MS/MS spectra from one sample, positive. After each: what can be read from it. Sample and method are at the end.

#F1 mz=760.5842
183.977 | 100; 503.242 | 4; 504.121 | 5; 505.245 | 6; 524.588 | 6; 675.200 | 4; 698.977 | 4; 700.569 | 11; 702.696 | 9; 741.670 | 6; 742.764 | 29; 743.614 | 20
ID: The ion is C42H83NO8P+. Likely class: Glycerophospholipids. (p = 0.97). It comes off at 78.6 min.

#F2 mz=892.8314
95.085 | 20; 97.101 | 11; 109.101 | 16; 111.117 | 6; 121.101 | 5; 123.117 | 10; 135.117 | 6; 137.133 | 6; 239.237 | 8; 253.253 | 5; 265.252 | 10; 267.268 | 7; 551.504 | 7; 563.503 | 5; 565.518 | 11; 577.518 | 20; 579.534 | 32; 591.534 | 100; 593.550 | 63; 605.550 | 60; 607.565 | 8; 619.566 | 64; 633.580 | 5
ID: Level 3: TG 53:1 | C56H106O6 | [M+NH4]+. Only the total of carbons and double bonds is known. It comes off at 72.2 min.
Peak formulas, by exact mass: 95.085 C7H11+; 97.101 C7H13+; 109.101 C8H13+; 111.117 C8H15+; 121.101 C9H13+; 123.117 C9H15+; 135.117 C10H15+; 137.133 C10H17+; 239.237 C16H31O+; 253.253 C17H33O+; 265.252 C18H33O+; 267.268 C18H35O+; 551.504 C35H67O4+; 563.503 C36H67O4+; 565.518 C36H69O4+; 577.518 C37H69O4+; 579.534 C37H71O4+; 591.534 C38H71O4+; 593.550 C38H73O4+; 605.550 C39H73O4+; 607.565 C39H75O4+; 619.566 C40H75O4+; 633.580 C41H77O4+

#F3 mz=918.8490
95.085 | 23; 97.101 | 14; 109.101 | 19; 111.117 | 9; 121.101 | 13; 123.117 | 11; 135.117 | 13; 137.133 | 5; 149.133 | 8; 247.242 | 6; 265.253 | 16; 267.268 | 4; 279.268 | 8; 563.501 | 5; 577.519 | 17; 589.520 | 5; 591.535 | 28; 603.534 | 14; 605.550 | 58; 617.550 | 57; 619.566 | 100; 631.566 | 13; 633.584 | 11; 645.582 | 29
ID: triacylglycerol; TG 55:2; C58H108O6; [M+NH4]+. It comes off at 72.3 min.
Peak formulas, by exact mass: 95.085 C7H11+; 97.101 C7H13+; 109.101 C8H13+; 111.117 C8H15+; 121.101 C9H13+; 123.117 C9H15+; 135.117 C10H15+; 137.133 C10H17+; 149.133 C11H17+; 247.242 C18H31+; 265.253 C18H33O+; 267.268 C18H35O+; 279.268 C19H35O+; 563.501 C36H67O4+; 577.519 C37H69O4+; 589.520 C38H69O4+; 591.535 C38H71O4+; 603.534 C39H71O4+; 605.550 C39H73O4+; 617.550 C40H73O4+; 619.566 C40H75O4+; 631.566 C41H75O4+; 633.584 C41H77O4+; 645.582 C42H77O4+

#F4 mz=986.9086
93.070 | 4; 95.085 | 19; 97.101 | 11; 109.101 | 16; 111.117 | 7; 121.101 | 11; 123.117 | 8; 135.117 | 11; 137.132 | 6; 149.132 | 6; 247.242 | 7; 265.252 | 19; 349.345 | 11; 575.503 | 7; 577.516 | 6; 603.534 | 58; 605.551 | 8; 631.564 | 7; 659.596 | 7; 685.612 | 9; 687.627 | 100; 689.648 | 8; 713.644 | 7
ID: Lipid: TG 60:3 (C63H116O6, [M+NH4]+). It comes off at 73.2 min.
Peak formulas, by exact mass: 93.070 C7H9+; 95.085 C7H11+; 97.101 C7H13+; 109.101 C8H13+; 111.117 C8H15+; 121.101 C9H13+; 123.117 C9H15+; 135.117 C10H15+; 137.132 C10H17+; 149.132 C11H17+; 247.242 C18H31+; 265.252 C18H33O+; 349.345 C24H45O+; 575.503 C37H67O4+; 603.534 C39H71O4+; 605.551 C39H73O4+; 631.564 C41H75O4+; 659.596 C43H79O4+; 685.612 C45H81O4+; 687.627 C45H83O4+; 713.644 C47H85O4+

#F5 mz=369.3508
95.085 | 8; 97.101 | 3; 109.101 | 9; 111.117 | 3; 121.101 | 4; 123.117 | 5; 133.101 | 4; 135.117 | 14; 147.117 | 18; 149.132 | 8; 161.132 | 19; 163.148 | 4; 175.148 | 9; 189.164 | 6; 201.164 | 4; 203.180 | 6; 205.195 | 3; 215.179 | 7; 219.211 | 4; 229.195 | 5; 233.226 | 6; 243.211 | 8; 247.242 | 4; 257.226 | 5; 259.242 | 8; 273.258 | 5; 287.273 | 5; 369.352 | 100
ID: The ion is C27H45+. Likely class: Steroids and steroid derivatives. (p = 1.00). It comes off at 74.3 min.
Peak formulas, by exact mass: 95.085 C7H11+; 97.101 C7H13+; 109.101 C8H13+; 111.117 C8H15+; 121.101 C9H13+; 123.117 C9H15+; 133.101 C10H13+; 135.117 C10H15+; 147.117 C11H15+; 149.132 C11H17+; 161.132 C12H17+; 163.148 C12H19+; 175.148 C13H19+; 189.164 C14H21+; 201.164 C15H21+; 203.180 C15H23+; 205.195 C15H25+; 215.179 C16H23+; 219.211 C16H27+; 229.195 C17H25+; 233.226 C17H29+; 243.211 C18H27+; 247.242 C18H31+; 257.226 C19H29+; 259.242 C19H31+; 273.258 C20H33+; 287.273 C21H35+; 369.352 C27H45+ (precursor)

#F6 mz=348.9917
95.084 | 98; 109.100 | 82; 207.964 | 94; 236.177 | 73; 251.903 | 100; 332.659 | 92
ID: Not annotated. It comes off at 77.0 min.

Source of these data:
Organism: Homo sapiens
Instrument: LTQ Orbitrap Velos
Treatment: MERS-CoV delta4b mutant infection
Method: lipidomics, positive mode
Material: Calu-3 2B4 cells
Time: 18 hours
Study: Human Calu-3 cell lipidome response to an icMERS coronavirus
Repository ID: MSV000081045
